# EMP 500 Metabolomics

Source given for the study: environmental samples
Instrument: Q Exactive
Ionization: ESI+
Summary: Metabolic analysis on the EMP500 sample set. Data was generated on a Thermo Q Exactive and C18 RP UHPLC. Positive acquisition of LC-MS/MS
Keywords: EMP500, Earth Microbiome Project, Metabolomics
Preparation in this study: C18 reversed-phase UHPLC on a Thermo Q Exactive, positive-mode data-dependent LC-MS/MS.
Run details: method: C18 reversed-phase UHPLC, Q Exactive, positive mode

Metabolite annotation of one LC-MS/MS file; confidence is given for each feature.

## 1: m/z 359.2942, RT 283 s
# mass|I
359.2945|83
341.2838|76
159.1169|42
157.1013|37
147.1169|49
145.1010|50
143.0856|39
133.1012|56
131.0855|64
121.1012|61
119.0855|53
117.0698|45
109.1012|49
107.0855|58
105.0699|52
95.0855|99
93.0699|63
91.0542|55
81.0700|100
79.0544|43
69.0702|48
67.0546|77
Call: Composition C24H39O2+; not identified further.
Fragment ions: 67.0546 C5H7+; 69.0702 C5H9+; 79.0544 C6H7+; 81.0700 C6H9+; 91.0542 C7H7+; 93.0699 C7H9+; 95.0855 C7H11+; 105.0699 C8H9+; 107.0855 C8H11+; 109.1012 C8H13+; 117.0698 C9H9+; 119.0855 C9H11+; 121.1012 C9H13+; 131.0855 C10H11+; 133.1012 C10H13+; 143.0856 C11H11+; 145.1010 C11H13+; 147.1169 C11H15+; 157.1013 C12H13+; 159.1169 C12H15+; 341.2838 C24H37O+ (H2O lost); 359.2945 C24H39O2+ (precursor)

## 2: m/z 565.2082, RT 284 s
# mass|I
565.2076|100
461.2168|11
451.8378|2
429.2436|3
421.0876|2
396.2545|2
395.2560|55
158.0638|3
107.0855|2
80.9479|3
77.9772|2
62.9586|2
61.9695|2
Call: Unassigned.

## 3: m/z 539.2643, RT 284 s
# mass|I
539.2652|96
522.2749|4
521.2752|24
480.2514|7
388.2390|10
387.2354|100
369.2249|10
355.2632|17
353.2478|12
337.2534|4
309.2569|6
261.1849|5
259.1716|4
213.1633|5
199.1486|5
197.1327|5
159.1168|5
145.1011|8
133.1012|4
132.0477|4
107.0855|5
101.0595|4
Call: Not annotated.

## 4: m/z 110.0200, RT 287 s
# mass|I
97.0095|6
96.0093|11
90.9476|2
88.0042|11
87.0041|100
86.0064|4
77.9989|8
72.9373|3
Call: Not annotated.

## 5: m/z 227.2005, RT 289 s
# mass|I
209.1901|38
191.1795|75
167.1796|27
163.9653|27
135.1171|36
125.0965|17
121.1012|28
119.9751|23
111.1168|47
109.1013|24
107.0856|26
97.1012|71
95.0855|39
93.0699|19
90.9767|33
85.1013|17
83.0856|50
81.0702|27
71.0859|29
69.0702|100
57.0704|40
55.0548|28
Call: Composition C14H27O2+; not identified further.
Fragment ions: 55.0548 C4H7+; 57.0704 C4H9+; 69.0702 C5H9+; 71.0859 C5H11+; 81.0702 C6H9+; 83.0856 C6H11+; 85.1013 C6H13+; 93.0699 C7H9+; 95.0855 C7H11+; 97.1012 C7H13+; 107.0856 C8H11+; 109.1013 C8H13+; 111.1168 C8H15+; 121.1012 C9H13+; 125.0965 C8H13O+; 167.1796 C12H23+ (C2H4O2 lost); 191.1795 C14H23+ (2 H2O lost); 209.1901 C14H25O+ (H2O lost)

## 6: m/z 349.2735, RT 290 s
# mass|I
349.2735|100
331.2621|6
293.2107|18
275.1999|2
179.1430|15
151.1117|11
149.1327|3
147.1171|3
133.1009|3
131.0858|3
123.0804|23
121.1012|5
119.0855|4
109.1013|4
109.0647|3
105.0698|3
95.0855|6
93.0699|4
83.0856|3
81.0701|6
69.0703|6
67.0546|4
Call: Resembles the [M+H-H2O]+ spectrum of FA 20:3;O (m/z 305.2475); the precursor differs by +C2H4O. Ion formula C22H37O3+. The link is tentative.
Fragment ions: 67.0546 C5H7+; 69.0703 C5H9+; 81.0701 C6H9+; 83.0856 C6H11+; 93.0699 C7H9+; 95.0855 C7H11+; 105.0698 C8H9+; 109.1013 C8H13+; 119.0855 C9H11+; 121.1012 C9H13+; 123.0804 C8H11O+; 131.0858 C10H11+; 133.1009 C10H13+; 147.1171 C11H15+; 149.1327 C11H17+; 151.1117 C10H15O+; 179.1430 C12H19O+; 293.2107 C18H29O3+ (C4H8 lost); 331.2621 C22H35O2+ (H2O lost); 349.2735 C22H37O3+ (precursor)

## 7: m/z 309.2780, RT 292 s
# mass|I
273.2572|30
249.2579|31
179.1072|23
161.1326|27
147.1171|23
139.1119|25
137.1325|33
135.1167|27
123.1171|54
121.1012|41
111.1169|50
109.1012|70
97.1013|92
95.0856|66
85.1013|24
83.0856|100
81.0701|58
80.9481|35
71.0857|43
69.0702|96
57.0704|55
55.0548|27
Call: Level 3: related to FA 22:1, with -C2H6 (-30.0470 Da). So [M+H]+ of C20H36O2. The scaffold is a hypothesis.
Fragment ions: 55.0548 C4H7+; 57.0704 C4H9+; 69.0702 C5H9+; 71.0857 C5H11+; 81.0701 C6H9+; 83.0856 C6H11+; 85.1013 C6H13+; 95.0856 C7H11+; 97.1013 C7H13+; 109.1012 C8H13+; 111.1169 C8H15+; 121.1012 C9H13+; 123.1171 C9H15+; 135.1167 C10H15+; 137.1325 C10H17+; 139.1119 C9H15O+; 147.1171 C11H15+; 161.1326 C12H17+; 273.2572 C20H33+ (2 H2O lost)

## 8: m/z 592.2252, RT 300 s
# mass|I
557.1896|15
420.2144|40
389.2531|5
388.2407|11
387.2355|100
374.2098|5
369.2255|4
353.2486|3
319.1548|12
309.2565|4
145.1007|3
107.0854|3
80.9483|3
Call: Not annotated.
